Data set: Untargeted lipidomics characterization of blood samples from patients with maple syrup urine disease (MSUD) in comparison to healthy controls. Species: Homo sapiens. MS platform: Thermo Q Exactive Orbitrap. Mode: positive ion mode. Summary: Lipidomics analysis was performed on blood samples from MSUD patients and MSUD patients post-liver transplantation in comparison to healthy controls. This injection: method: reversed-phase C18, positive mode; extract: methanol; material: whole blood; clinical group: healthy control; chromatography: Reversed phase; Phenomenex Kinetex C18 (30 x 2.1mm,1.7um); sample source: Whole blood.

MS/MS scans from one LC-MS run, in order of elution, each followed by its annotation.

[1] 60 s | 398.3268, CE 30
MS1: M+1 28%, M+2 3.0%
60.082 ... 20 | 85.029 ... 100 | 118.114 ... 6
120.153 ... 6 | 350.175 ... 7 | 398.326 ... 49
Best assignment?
Ion formula C23H44NO4+; adduct and structure open. Likely class: Fatty Acyls.
Annotated peaks: 398.326 C23H44NO4+ (precursor); 85.029 C4H5O2+; 60.082 C3H10N+

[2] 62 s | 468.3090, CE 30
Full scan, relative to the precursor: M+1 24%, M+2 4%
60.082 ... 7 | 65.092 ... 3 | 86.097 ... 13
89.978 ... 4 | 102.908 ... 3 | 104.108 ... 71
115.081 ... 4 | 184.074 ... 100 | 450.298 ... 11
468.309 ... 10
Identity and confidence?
Level 3: LPC 14:0 | C22H46NO7P | [M+H]+. The spectrum gives chain length, not branching or attachment site.
Annotated peaks: 468.309 C22H47NO7P+ (precursor); 450.298 C22H45NO6P+ loss of H2O; 184.074 C5H15NO4P+; 104.108 C5H14NO+; 86.097 C5H12N+; 60.082 C3H10N+

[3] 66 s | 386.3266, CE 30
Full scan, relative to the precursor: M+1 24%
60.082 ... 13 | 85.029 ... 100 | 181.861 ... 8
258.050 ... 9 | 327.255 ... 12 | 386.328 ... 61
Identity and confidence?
[M+H]+ of CAR 15:0, C22H43NO4 (rule-based lipid annotation). The spectrum gives chain length, not branching or attachment site.
Annotated peaks: 386.328 C22H44NO4+ (precursor); 327.255 C19H35O4+ loss of C3H9N; 85.029 C4H5O2+; 60.082 C3H10N+

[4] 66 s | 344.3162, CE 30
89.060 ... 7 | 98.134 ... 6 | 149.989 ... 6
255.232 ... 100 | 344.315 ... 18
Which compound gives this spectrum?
Ion formula C20H42NO3+; adduct and structure open.
Annotated peaks: 344.315 C20H42NO3+ (precursor); 255.232 C16H31O2+ loss of C4H11NO

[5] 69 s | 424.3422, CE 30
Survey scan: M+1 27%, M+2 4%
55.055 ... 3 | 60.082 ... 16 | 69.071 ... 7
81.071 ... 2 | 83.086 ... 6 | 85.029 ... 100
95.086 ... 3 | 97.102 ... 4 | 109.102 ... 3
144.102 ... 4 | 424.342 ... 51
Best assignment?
Ion formula C25H46NO4+; adduct and structure open. Likely class: Fatty Acyls.
Annotated peaks: 424.342 C25H46NO4+ (precursor); 85.029 C4H5O2+; 83.086 C6H11+; 69.071 C5H9+; 60.082 C3H10N+

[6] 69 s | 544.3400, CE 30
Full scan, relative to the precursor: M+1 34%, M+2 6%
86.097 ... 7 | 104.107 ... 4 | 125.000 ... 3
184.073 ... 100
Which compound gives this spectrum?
LPC 20:4, C28H50NO7P, [M+H]+; lysophosphatidylcholine by its class-specific fragments. The chain is known only by its carbons and double bonds.
Annotated peaks: 184.073 C5H15NO4P+; 104.107 C5H14NO+; 86.097 C5H12N+

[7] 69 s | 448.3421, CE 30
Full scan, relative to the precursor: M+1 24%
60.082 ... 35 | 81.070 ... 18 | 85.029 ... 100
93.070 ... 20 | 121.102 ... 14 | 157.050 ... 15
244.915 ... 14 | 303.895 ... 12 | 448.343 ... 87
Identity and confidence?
Ion formula C27H46NO4+; adduct and structure open. Likely class: Fatty Acyls.
Annotated peaks: 448.343 C27H46NO4+ (precursor); 157.050 C7H9O4+; 121.102 C9H13+; 93.070 C7H9+; 85.029 C4H5O2+; 81.070 C6H9+; 60.082 C3H10N+

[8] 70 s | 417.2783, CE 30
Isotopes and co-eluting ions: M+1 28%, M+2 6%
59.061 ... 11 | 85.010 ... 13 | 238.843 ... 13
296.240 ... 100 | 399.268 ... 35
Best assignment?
No confident match or formula.
